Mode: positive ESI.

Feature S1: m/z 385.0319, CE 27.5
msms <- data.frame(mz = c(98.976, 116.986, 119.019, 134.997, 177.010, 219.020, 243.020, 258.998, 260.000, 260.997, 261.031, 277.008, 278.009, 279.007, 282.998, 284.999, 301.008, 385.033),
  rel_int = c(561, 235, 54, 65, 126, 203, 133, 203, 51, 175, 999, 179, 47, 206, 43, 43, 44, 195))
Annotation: Unassigned.

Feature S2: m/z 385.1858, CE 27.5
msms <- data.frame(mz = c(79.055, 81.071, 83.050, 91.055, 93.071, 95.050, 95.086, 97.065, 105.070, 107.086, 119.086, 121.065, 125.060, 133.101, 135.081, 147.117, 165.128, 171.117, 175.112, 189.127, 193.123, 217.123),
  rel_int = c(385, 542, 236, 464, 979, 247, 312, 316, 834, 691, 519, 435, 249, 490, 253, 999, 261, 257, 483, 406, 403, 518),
  label = c("C6H7+", "C6H9+", "C5H7O+", "C7H7+", "C7H9+", "C6H7O+", "C7H11+", "C6H9O+", "C8H9+", "C8H11+", "C9H11+", "C8H9O+", "C7H9O2+", "C10H13+", "C9H11O+", "C11H15+", "C11H17O+", "C13H15+", "C12H15O+", "C13H17O+", "C12H17O2+", "C14H17O2+"))
Annotation: Ion C19H29O8+, likely [M+H]+ of C19H28O8; structure open.
Possible structures for C19H28O8 [M+H]+ (probability): 0.17 Artesunate, CC1CCC2C(C)C(OC(=O)CCC(=O)O)OC3OC4(C)CCC1C32OO4; 0.04 CC1C(OC(=O)CCC(=O)O)OC2OC3(C)CCC4(OO3)C(C)CCC1C24; 0.03 CC1CCC2C(C)C(C(=O)OCCC(=O)O)OC3OC4(C)CCC1C32OO4; 0.76 none of these

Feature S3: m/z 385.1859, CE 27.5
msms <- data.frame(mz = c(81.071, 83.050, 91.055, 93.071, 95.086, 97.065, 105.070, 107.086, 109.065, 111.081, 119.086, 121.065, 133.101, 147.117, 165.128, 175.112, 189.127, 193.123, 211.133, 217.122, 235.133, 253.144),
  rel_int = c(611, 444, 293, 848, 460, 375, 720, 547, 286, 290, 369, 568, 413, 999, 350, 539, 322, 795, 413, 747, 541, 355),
  label = c("C6H9+", "C5H7O+", "C7H7+", "C7H9+", "C7H11+", "C6H9O+", "C8H9+", "C8H11+", "C7H9O+", "C7H11O+", "C9H11+", "C8H9O+", "C10H13+", "C11H15+", "C11H17O+", "C12H15O+", "C13H17O+", "C12H17O2+", "C12H19O3+", "C14H17O2+", "C14H19O3+", "C14H21O4+"))
Annotation: Ion C19H29O8+, likely [M+H]+ of C19H28O8; structure open.
Possible structures for C19H28O8 [M+H]+ (probability): 0.17 Artesunate, CC1CCC2C(C)C(OC(=O)CCC(=O)O)OC3OC4(C)CCC1C32OO4; 0.04 CC1C(OC(=O)CCC(=O)O)OC2OC3(C)CCC4(OO3)C(C)CCC1C24; 0.03 CC1CCC2C(C)C(C(=O)OCCC(=O)O)OC3OC4(C)CCC1C32OO4; 0.76 none of these

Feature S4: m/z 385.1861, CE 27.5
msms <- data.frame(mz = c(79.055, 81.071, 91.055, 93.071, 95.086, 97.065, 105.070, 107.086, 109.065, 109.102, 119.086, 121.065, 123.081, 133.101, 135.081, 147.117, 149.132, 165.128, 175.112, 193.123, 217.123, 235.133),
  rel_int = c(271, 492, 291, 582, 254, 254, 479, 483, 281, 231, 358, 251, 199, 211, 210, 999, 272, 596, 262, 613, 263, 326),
  label = c("C6H7+", "C6H9+", "C7H7+", "C7H9+", "C7H11+", "C6H9O+", "C8H9+", "C8H11+", "C7H9O+", "C8H13+", "C9H11+", "C8H9O+", "C8H11O+", "C10H13+", "C9H11O+", "C11H15+", "C11H17+", "C11H17O+", "C12H15O+", "C12H17O2+", "C14H17O2+", "C14H19O3+"))
Annotation: Ion C19H29O8+, likely [M+H]+ of C19H28O8; structure open.
Possible structures for C19H28O8 [M+H]+ (probability): 0.17 Artesunate, CC1CCC2C(C)C(OC(=O)CCC(=O)O)OC3OC4(C)CCC1C32OO4; 0.04 CC1C(OC(=O)CCC(=O)O)OC2OC3(C)CCC4(OO3)C(C)CCC1C24; 0.03 CC1CCC2C(C)C(C(=O)OCCC(=O)O)OC3OC4(C)CCC1C32OO4; 0.76 none of these

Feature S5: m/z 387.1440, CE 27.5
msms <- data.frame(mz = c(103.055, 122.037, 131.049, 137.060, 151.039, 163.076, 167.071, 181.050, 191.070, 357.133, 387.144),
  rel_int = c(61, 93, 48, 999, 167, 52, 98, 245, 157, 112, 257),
  label = c("C8H7+", NA, "C9H7O+", "C8H9O2+", "C8H7O3+", "C10H11O2+", "C9H11O3+", "C9H9O4+", "C11H11O3+", "C20H21O6+", "C21H23O7+ precursor"))
Annotation: Composition C21H23O7+; not identified further.

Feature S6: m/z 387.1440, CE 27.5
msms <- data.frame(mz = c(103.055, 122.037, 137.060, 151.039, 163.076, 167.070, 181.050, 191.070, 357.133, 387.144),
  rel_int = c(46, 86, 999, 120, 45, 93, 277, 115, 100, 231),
  label = c("C8H7+", NA, "C8H9O2+", "C8H7O3+", "C10H11O2+", "C9H11O3+", "C9H9O4+", "C11H11O3+", "C20H21O6+", "C21H23O7+ precursor"))
Annotation: Composition C21H23O7+; not identified further.

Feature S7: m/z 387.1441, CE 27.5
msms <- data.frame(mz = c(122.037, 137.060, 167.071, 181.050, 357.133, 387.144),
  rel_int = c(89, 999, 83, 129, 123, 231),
  label = c(NA, "C8H9O2+", "C9H11O3+", "C9H9O4+", "C20H21O6+", "C21H23O7+ precursor"))
Annotation: Composition C21H23O7+; not identified further.

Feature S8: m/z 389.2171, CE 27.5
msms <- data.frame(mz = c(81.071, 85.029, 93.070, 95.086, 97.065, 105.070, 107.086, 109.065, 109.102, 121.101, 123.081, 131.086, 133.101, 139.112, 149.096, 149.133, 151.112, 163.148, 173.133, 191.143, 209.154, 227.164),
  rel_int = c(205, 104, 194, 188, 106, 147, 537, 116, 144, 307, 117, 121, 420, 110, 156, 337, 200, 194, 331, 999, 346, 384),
  label = c("C6H9+", "C4H5O2+", "C7H9+", "C7H11+", "C6H9O+", "C8H9+", "C8H11+", "C7H9O+", "C8H13+", "C9H13+", "C8H11O+", "C10H11+", "C10H13+", "C9H15O+", "C10H13O+", "C11H17+", "C10H15O+", "C12H19+", "C13H17+", "C13H19O+", "C13H21O2+", "C13H23O3+"))
Annotation: Ion C19H33O8+, likely [M+H]+ of C19H32O8; structure open. Class: Fatty Acyls.

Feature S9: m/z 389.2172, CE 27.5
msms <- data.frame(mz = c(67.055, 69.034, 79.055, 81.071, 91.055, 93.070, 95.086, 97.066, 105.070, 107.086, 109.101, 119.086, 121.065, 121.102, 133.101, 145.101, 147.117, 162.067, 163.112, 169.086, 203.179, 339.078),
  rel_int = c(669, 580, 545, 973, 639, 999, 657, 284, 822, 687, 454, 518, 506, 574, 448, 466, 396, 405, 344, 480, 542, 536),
  label = c("C5H7+", "C4H5O+", "C6H7+", "C6H9+", "C7H7+", "C7H9+", "C7H11+", "C6H9O+", "C8H9+", "C8H11+", "C8H13+", "C9H11+", "C8H9O+", "C9H13+", "C10H13+", "C11H13+", "C11H15+", "C10H10O2+•", "C11H15O+", "C9H13O3+", NA, NA))
Annotation: Ion C19H33O8+, likely [M+H]+ of C19H32O8; structure open.

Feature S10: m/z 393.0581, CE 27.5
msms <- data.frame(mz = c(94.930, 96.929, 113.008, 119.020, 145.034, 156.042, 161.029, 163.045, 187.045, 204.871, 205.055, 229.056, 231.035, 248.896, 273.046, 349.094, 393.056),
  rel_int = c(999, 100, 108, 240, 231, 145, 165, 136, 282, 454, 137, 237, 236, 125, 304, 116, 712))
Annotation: Unknown.

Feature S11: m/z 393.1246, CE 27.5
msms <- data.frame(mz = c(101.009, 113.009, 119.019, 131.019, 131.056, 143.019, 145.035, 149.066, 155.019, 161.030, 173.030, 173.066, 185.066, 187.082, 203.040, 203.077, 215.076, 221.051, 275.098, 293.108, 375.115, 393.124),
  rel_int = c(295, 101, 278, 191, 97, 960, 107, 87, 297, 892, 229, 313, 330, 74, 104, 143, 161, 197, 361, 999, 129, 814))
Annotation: Not annotated.

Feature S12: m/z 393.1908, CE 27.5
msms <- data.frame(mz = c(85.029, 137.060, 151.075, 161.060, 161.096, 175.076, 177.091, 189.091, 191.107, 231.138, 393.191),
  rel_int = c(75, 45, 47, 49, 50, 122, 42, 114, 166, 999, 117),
  label = c("C4H5O2+", "C8H9O2+", "C9H11O2+", "C10H9O2+", "C11H13O+", "C11H11O2+", "C11H13O2+", "C12H13O2+", "C12H15O2+", "C15H19O2+", "C21H29O7+ precursor"))
Annotation: Tentative composition C21H29O7+.

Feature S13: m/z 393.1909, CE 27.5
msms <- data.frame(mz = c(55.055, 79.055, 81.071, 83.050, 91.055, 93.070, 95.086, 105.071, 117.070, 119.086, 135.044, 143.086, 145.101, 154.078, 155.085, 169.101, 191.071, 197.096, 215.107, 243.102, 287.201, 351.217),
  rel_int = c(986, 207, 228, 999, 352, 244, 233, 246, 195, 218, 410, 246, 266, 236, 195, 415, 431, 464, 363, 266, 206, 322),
  label = c("C4H7+", "C6H7+", "C6H9+", "C5H7O+", "C7H7+", "C7H9+", "C7H11+", "C8H9+", "C9H9+", "C9H11+", "C8H7O2+", "C11H11+", "C11H13+", "C12H10+•", "C12H11+", "C13H13+", "C11H11O3+", "C14H13O+", "C14H15O2+", "C15H15O3+", "C19H27O2+", NA))
Annotation: Ion C21H29O7+, likely [M+H]+ of C21H28O7; structure open.

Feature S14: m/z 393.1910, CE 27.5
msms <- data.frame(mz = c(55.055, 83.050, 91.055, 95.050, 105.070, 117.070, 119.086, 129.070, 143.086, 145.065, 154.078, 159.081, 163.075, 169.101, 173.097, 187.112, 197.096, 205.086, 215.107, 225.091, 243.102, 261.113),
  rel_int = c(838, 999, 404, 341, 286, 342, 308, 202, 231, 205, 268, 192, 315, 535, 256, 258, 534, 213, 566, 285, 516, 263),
  label = c("C4H7+", "C5H7O+", "C7H7+", "C6H7O+", "C8H9+", "C9H9+", "C9H11+", "C10H9+", "C11H11+", "C10H9O+", "C12H10+•", "C11H11O+", "C10H11O2+", "C13H13+", "C12H13O+", "C13H15O+", "C14H13O+", "C12H13O3+", "C14H15O2+", NA, "C15H15O3+", "C15H17O4+"))
Annotation: Composition C21H29O7+; not identified further.

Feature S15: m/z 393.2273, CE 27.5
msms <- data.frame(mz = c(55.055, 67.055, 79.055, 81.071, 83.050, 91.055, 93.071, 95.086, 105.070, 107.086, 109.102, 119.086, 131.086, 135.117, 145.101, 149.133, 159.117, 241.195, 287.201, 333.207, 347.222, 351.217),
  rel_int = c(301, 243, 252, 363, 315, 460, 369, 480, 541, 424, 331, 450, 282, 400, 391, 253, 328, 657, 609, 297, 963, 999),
  label = c("C4H7+", "C5H7+", "C6H7+", "C6H9+", "C5H7O+", "C7H7+", "C7H9+", "C7H11+", "C8H9+", "C8H11+", "C8H13+", "C9H11+", "C10H11+", "C10H15+", "C11H13+", "C11H17+", "C12H15+", "C18H25+", "C19H27O2+", "C20H29O4+", "C21H31O4+", "C20H31O5+"))
Annotation: Composition C22H33O6+; not identified further.

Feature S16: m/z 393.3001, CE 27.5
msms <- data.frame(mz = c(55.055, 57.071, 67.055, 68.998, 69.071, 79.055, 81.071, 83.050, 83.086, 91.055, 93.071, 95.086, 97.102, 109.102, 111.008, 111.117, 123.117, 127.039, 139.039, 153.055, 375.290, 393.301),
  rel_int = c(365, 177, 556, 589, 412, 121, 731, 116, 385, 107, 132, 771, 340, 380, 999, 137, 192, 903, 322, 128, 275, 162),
  label = c("C4H7+", "C4H9+", "C5H7+", "C3HO2+", "C5H9+", "C6H7+", "C6H9+", "C5H7O+", "C6H11+", "C7H7+", "C7H9+", "C7H11+", "C7H13+", "C8H13+", "C5H3O3+", "C8H15+", "C9H15+", "C6H7O3+", "C7H7O3+", "C8H9O3+", "C24H39O3+", "C24H41O4+ precursor"))
Annotation: Composition C24H41O4+; not identified further.
Possible structures for C24H40O4 [M+H]+ (probability): 0.47 4-hydroxy-6-(2-oxononadecyl)pyran-2-one, CCCCCCCCCCCCCCCCCC(=O)Cc1cc(O)cc(=O)o1; 0.53 none of these

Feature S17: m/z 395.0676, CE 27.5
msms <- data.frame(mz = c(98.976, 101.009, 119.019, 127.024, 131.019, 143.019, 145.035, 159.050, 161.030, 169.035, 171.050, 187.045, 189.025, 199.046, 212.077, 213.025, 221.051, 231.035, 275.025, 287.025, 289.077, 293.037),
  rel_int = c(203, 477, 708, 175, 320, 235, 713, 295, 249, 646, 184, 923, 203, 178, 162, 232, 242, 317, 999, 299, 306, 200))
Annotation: Unassigned.

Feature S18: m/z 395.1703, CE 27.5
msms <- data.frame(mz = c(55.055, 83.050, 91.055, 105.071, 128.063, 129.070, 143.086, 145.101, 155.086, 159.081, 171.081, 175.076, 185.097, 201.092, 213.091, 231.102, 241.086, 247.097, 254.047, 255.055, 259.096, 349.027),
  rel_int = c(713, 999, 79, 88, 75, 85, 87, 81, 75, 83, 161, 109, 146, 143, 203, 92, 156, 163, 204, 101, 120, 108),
  label = c("C4H7+", "C5H7O+", "C7H7+", "C8H9+", NA, "C10H9+", "C11H11+", "C11H13+", "C12H11+", "C11H11O+", "C12H11O+", "C11H11O2+", "C13H13O+", "C13H13O2+", "C14H13O2+", "C14H15O3+", NA, "C14H15O4+", NA, NA, "C15H15O4+", NA))
Annotation: Ion C20H27O8+, likely [M+H]+ of C20H26O8; structure open. Class: Prenol lipids.

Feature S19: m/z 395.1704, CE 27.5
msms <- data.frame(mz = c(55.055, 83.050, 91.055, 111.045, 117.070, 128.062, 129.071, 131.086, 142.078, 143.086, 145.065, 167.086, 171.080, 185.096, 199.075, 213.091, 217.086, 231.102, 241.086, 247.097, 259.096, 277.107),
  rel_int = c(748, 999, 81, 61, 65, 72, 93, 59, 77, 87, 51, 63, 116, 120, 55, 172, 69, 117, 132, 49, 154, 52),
  label = c("C4H7+", "C5H7O+", "C7H7+", "C6H7O2+", "C9H9+", NA, "C10H9+", "C10H11+", NA, "C11H11+", "C10H9O+", "C13H11+", "C12H11O+", "C13H13O+", "C13H11O2+", "C14H13O2+", "C13H13O3+", "C14H15O3+", NA, "C14H15O4+", "C15H15O4+", NA))
Annotation: Ion C20H27O8+, likely [M+H]+ of C20H26O8; structure open. Class: Prenol lipids.

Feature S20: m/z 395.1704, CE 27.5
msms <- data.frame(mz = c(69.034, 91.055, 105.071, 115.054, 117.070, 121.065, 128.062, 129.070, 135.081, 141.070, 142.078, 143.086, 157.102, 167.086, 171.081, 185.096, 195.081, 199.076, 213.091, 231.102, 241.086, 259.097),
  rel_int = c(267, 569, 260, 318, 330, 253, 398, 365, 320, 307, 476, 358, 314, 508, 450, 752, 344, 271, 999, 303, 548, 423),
  label = c("C4H5O+", "C7H7+", "C8H9+", "C9H7+", "C9H9+", "C8H9O+", "C10H8+•", "C10H9+", "C9H11O+", "C11H9+", "C11H10+•", "C11H11+", "C12H13+", "C13H11+", "C12H11O+", "C13H13O+", "C14H11O+", "C13H11O2+", "C14H13O2+", "C14H15O3+", NA, "C15H15O4+"))
Annotation: Ion C20H27O8+, likely [M+H]+ of C20H26O8; structure open.

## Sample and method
Source given for the study: Helianthus annuus
Instrument: Q Exactive
Data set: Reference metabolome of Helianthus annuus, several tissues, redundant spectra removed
